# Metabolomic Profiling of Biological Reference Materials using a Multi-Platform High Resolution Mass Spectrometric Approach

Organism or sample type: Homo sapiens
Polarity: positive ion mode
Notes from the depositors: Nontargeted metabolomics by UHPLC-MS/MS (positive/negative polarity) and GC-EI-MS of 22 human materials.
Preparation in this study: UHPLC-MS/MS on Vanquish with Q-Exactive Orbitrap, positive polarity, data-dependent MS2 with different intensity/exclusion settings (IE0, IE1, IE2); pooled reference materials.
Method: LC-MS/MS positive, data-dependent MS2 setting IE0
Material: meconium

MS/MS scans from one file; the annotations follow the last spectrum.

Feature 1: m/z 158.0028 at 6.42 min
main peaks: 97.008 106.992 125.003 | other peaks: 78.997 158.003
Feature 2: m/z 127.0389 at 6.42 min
main peaks: 81.034 [C5H5O+ (CH2O2 lost)] 127.039 [C6H7O3+ (precursor)] | other peaks: 53.039 [C4H5+ (C2H2O3 lost)] 53.939 55.018 [C3H3O+ (C3H4O2 lost)] 55.055 57.034 57.935 67.935 71.049 [C4H7O+ (C2O2 lost)] 84.044 85.028 [C4H5O2+ (C2H2O lost)] 85.048 85.945 97.029 99.003 99.044 [C5H7O2+ (CO lost)] 109.028 [C6H5O2+ (H2O lost)] 110.024 116.972 118.943
Feature 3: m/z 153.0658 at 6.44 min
main peaks: 125.071 [C6H9N2O+ (CO lost)] 153.065 [C7H9N2O2+ (precursor)] | other peaks: 80.049 83.049 [C5H7O+ (C2H2N2O lost)] 92.081 97.008 97.065 97.076 99.003 104.981 107.049 107.061 [C6H7N2+ (CH2O2 lost)] 108.044 [C6H6NO+ (CH3NO lost)] 111.044 [C6H7O2+ (CH2N2 lost)] 111.969 125.002 125.034 [C5H5N2O2+ (C2H4 lost)] 135.045 135.055
Feature 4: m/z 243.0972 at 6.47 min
main peaks: 86.060 [C4H8NO+] 197.092 [C9H13N2O3+ (CH2O2 lost)] 225.087 [C10H13N2O4+ (H2O lost)] | other peaks: 84.044 [C4H6NO+] 243.097 [C10H15N2O5+ (precursor)]
Feature 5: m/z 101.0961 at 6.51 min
main peaks: 55.055 [C4H7+ (C2H6O lost)] 59.049 [C3H7O+ (C3H6 lost)] 73.065 [C4H9O+ (C2H4 lost)] 83.086 [C6H11+ (H2O lost)] 101.096 [C6H13O+ (precursor)] | other peaks: 55.018 57.070 [C4H9+ (C2H4O lost)] 59.931 59.999 69.033 73.028 78.009 83.049 96.104 97.008
Feature 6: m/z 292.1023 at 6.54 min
main peaks: 60.045 [C2H6NO+] 103.039 [C4H7O3+] 121.028 [C7H5O2+] 126.055 [C6H8NO2+] 130.050 [C5H8NO3+] 151.039 [C8H7O3+] 166.050 [C8H8NO3+] 167.034 [C8H7O4+] 172.061 [C7H10NO4+] 179.034 [C9H7O4+] 196.061 [C9H10NO4+ (C2H8O4 lost)] 197.044 [C9H9O5+ (C2H9NO3 lost)] 214.071 [C9H12NO5+ (C2H6O3 lost)] 215.055 [C9H11O6+ (C2H7NO2 lost)] 232.081 [C9H14NO6+ (C2H4O2 lost)] 256.081 [C11H14NO6+ (2 H2O lost)] 274.092 [C11H16NO7+ (H2O lost)] 292.102 [C11H18NO8+ (precursor)] | other peaks: 84.044 [C4H6NO+] 85.028 [C4H5O2+] 112.039 [C5H6NO2+] 123.044 [C7H7O2+] 150.055 [C8H8NO2+] 154.050 [C7H8NO3+] 178.050 [C9H8NO3+] 184.061 [C8H10NO4+] 186.076 [C8H12NO4+] 238.070 [C11H12NO5+ (3 H2O lost)]
Feature 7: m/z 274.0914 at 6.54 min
main peaks: 60.045 [C2H6NO+] 103.039 [C4H7O3+] 121.028 [C7H5O2+] 150.055 [C8H8NO2+] 151.039 [C8H7O3+] 166.050 [C8H8NO3+] 167.034 [C8H7O4+] 172.060 [C7H10NO4+] 179.034 [C9H7O4+ (C2H9NO3 lost)] 196.060 [C9H10NO4+ (C2H6O3 lost)] 197.044 [C9H9O5+ (C2H7NO2 lost)] 214.071 [C9H12NO5+ (C2H4O2 lost)] 215.055 [C9H11O6+ (C2H5NO lost)] 232.082 [C9H14NO6+ (C2H2O lost)] 274.093 [C11H16NO7+ (precursor)] | other peaks: 85.028 [C4H5O2+] 110.060 [C6H8NO+] 112.039 [C5H6NO2+] 120.044 [C7H6NO+] 138.055 [C7H8NO2+] 154.050 [C7H8NO3+] 168.065 [C8H10NO3+] 178.050 [C9H8NO3+ (C2H8O4 lost)] 182.045 [C8H8NO4+ (C3H8O3 lost)] 184.060 [C8H10NO4+ (C3H6O3 lost)] 186.076 [C8H12NO4+ (C3H4O3 lost)] 238.071 [C11H12NO5+ (2 H2O lost)] 256.082 [C11H14NO6+ (H2O lost)]
Feature 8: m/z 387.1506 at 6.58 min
main peaks: 84.044 [C4H6NO+] 129.066 [C5H9N2O2+] 130.050 [C5H8NO3+] 148.060 [C5H10NO4+] 195.077 [C9H11N2O3+] 212.103 [C9H14N3O3+] 240.098 [C10H14N3O4+] 241.081 [C10H13N2O5+] 258.145 [C11H20N3O4+] 324.155 352.113 [C15H18N3O7+ (H2O + NH3 lost)] | other peaks: 74.019 74.024 [C2H4NO2+] 102.055 [C4H8NO2+] 129.102 [C6H13N2O+] 138.091 [C8H12NO+] 223.069 259.091 [C10H15N2O6+] 323.712
Feature 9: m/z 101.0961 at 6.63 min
main peaks: 55.055 [C4H7+ (C2H6O lost)] 59.049 [C3H7O+ (C3H6 lost)] 73.065 [C4H9O+ (C2H4 lost)] 83.085 [C6H11+ (H2O lost)] 101.096 [C6H13O+ (precursor)] | other peaks: 57.070 [C4H9+ (C2H4O lost)] 57.989 59.931 59.998 66.901 69.033 72.937 83.049 97.007 98.007
Feature 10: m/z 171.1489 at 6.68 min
main peaks: 72.044 [C3H6NO+ (C6H13N lost)] 89.071 [C3H9N2O+ (C6H10 lost)] 171.149 [C9H19N2O+ (precursor)] | other peaks: 55.054 [C4H7+] 79.054 83.086 [C6H11+ (C3H8N2O lost)] 84.044 [C4H6NO+ (C5H13N lost)] 85.047 97.008 120.024 125.079 130.008 143.090 148.018 156.064
Feature 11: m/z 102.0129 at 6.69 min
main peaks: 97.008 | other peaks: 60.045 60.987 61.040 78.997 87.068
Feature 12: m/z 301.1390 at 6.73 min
main peaks: 151.087 [C8H11N2O+] 283.129 [C13H19N2O5+ (H2O lost)] 284.113 [C13H18NO6+ (NH3 lost)] 301.139 [C13H21N2O6+ (precursor)] | other peaks: 97.028 108.081 [C7H10N+] 115.039 125.023 152.070 [C8H10NO2+] 169.097 [C8H13N2O2+] 266.101
Feature 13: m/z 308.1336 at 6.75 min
main peaks: 86.096 [C5H12N+] 244.117 [C11H18NO5+ (CH2O2 + H2O lost)] 244.154 262.128 [C11H20NO6+ (CH2O2 lost)] 272.112 [C12H18NO6+ (2 H2O lost)] 290.123 [C12H20NO7+ (H2O lost)] 308.133 [C12H22NO8+ (precursor)] | other peaks: 83.049 85.028 [C4H5O2+] 97.028 128.107 [C7H14NO+] 132.102 [C6H14NO2+] 174.112 [C8H16NO3+] 185.081 [C9H13O4+] 226.107 [C11H16NO4+ (CH6O4 lost)]
Feature 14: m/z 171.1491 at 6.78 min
main peaks: 72.044 [C3H6NO+ (C6H13N lost)] 89.071 [C3H9N2O+ (C6H10 lost)] 156.064 171.149 [C9H19N2O+ (precursor)] | other peaks: 55.054 83.086 [C6H11+ (C3H8N2O lost)] 97.007 100.021 120.023 130.008 148.018
Feature 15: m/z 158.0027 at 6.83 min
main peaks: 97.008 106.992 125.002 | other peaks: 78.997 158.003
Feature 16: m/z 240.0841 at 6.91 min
main peaks: 194.079 [C8H13NNaO3+ (CH2O2 lost)] 222.073 [C9H13NNaO4+ (H2O lost)] 240.084 [C9H15NNaO5+ (precursor)] | other peaks: 168.027
Feature 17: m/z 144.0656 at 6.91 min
main peaks: 84.081 98.060 [C5H8NO+ (CH2O2 lost)] 126.091 144.066 [C6H10NO3+ (precursor)] | other peaks: 55.018 [C3H3O+ (C3H7NO2 lost)] 55.054 56.050 70.065 [C4H8N+ (C2H2O3 lost)] 84.960
Feature 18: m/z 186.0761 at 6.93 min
main peaks: 98.060 [C5H8NO+ (C3H4O3 lost)] 124.039 [C6H6NO2+ (C2H6O2 lost)] 126.055 [C6H8NO2+ (C2H4O2 lost)] 140.071 [C7H10NO2+ (CH2O2 lost)] 144.066 [C6H10NO3+ (C2H2O lost)] 168.065 [C8H10NO3+ (H2O lost)] 186.076 [C8H12NO4+ (precursor)] | other peaks: 60.045 [C2H6NO+] 84.044 [C4H6NO+] 96.044 [C5H6NO+ (C3H6O3 lost)] 97.028 108.044 114.055 [C5H8NO2+ (C3H4O2 lost)] 127.039 138.055 [C7H8NO2+ (CH4O2 lost)] 147.018 156.066
Feature 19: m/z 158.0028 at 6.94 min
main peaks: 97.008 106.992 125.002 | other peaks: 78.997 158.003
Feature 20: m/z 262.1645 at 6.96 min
main peaks: 85.028 [C4H5O2+] 203.091 [C9H15O5+ (C3H9N lost)] 262.165 [C12H24NO5+ (precursor)] | other peaks: 55.055 60.081 [C3H10N+] 83.049 [C5H7O+] 101.060 [C5H9O2+] 103.039 [C4H7O3+] 119.070 144.102 159.065 [C7H11O4+] 185.080 [C9H13O4+ (C3H11NO lost)] 190.009 244.118
Feature 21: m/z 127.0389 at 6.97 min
main peaks: 127.039 [C6H7O3+ (precursor)] | other peaks: 53.039 [C4H5+ (C2H2O3 lost)] 53.939 55.018 [C3H3O+ (C3H4O2 lost)] 55.054 [C4H7+ (C2O3 lost)] 56.965 57.034 [C3H5O+ (C3H2O2 lost)] 57.935 67.935 71.049 [C4H7O+ (C2O2 lost)] 73.993 81.034 [C5H5O+ (CH2O2 lost)] 81.070 82.065 83.049 [C5H7O+ (CO2 lost)] 84.044 85.028 [C4H5O2+ (C2H2O lost)] 85.076 99.003 99.044 [C5H7O2+ (CO lost)] 103.956 109.028 [C6H5O2+ (H2O lost)] 109.040 110.024 116.966 118.944
Feature 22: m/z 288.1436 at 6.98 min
main peaks: 85.028 [C4H5O2+] 127.039 [C6H7O3+] 229.070 [C10H13O6+ (C3H9N lost)] 288.144 [C13H22NO6+ (precursor)] | other peaks: 60.081 [C3H10N+] 109.028 [C6H5O2+] 144.102 [C7H14NO2+] 145.049 [C6H9O4+] 148.004

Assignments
1 (158.0028): Unknown.
2 (127.0389): Ion formula C6H7O3+; adduct and structure open. Class: Pyrans. Possibly formed in the source.
3 (153.0658): Ion formula C7H9N2O2+; adduct and structure open.
4 (243.0972): C10H15N2O5+; most likely C10H14N2O5 as [M+H]+. No structure assigned. Class: Carboxylic acids and derivatives.
Structure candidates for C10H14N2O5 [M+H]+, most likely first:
  O=C(O)CCC1NC(=O)C2CC(O)CN2C1=O (in silico) 0.20
  none of these 0.80
5 (101.0961): C6H13O+; most likely C6H12O as [M+H]+. No structure assigned.
6 (292.1023): Ion formula C11H18NO8+; adduct and structure open. Class: Organooxygen compounds.
7 (274.0914): Ion formula C11H16NO7+; adduct and structure open. Class: Organooxygen compounds. Possibly an in-source product of 6.
8 (387.1506): C15H23N4O8+; most likely C15H22N4O8 as [M+H]+. No structure assigned.
9 (101.0961): C6H13O+; most likely C6H12O as [M+H]+. No structure assigned.
10 (171.1489): C9H19N2O+; most likely C9H18N2O as [M+H]+. No structure assigned.
Structure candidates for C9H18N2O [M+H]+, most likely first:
  3-Cyclohexyl-1,1-dimethylurea, CN(C)C(=O)NC1CCCCC1 0.37
  none of these 0.63
11 (102.0129): Not annotated.
12 (301.1390): C13H21N2O6+; most likely C13H20N2O6 as [M+H]+. No structure assigned.
13 (308.1336): C12H22NO8+; most likely C12H21NO8 as [M+H]+. No structure assigned. Class: Carboxylic acids and derivatives.
14 (171.1491): C9H19N2O+; most likely C9H18N2O as [M+H]+. No structure assigned.
Structure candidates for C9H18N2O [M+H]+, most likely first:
  3-Cyclohexyl-1,1-dimethylurea, CN(C)C(=O)NC1CCCCC1 0.37
  none of these 0.63
15 (158.0027): Unassigned.
16 (240.0841): C9H15NNaO5+; most likely C9H15NO5 as [M+Na]+. No structure assigned. Another ion of the same compound would help confirm this.
17 (144.0656): Ion formula C6H10NO3+; adduct and structure open. May be an in-source fragment of 18.
18 (186.0761): Ion formula C8H12NO4+; adduct and structure open.
19 (158.0028): Unassigned.
20 (262.1645): Fragments are those of a acylcarnitine. Mass fits CAR 5:0;O, C12H23NO5, as [M+H]+. Only the carbons, unsaturation and extra oxygens of the chain are known.
21 (127.0389): Ion formula C6H7O3+; adduct and structure open.
22 (288.1436): Ion formula C13H22NO6+; adduct and structure open. Class: Fatty Acyls.
